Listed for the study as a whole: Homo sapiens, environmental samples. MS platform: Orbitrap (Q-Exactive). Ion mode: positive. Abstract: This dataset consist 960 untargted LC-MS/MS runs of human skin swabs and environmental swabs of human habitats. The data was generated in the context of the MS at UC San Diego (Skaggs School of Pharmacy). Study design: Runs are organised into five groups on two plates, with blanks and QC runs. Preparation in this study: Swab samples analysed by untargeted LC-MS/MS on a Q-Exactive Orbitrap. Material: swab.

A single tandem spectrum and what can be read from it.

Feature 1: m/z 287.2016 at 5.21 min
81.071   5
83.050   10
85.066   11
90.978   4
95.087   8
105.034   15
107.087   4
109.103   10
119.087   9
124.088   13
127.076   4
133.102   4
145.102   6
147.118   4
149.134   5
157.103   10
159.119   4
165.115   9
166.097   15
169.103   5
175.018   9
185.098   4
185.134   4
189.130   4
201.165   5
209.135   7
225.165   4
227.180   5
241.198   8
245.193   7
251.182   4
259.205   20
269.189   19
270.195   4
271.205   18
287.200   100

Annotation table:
1 (287.2016): Best ion formula, uncertain: C19H27O2+.
Peak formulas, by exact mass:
  81.071 = C6H9+
  83.050 = C5H7O+
  85.066 = C5H9O+
  95.087 = C7H11+
  105.034 = C7H5O+
  107.087 = C8H11+
  119.087 = C9H11+
  127.076 = C7H11O2+
  133.102 = C10H13+
  145.102 = C11H13+
  147.118 = C11H15+
  149.134 = C11H17+
  169.103 = C13H13+
  201.165 = C15H21+ loss of C4H6O2
  225.165 = C17H21+ loss of C2H6O2
  227.180 = C17H23+ loss of C2H4O2
  251.182 = C19H23+ loss of 2 H2O
  259.205 = C18H27O+ loss of CO
  269.189 = C19H25O+ loss of H2O
  287.200 = C19H27O2+ (precursor)
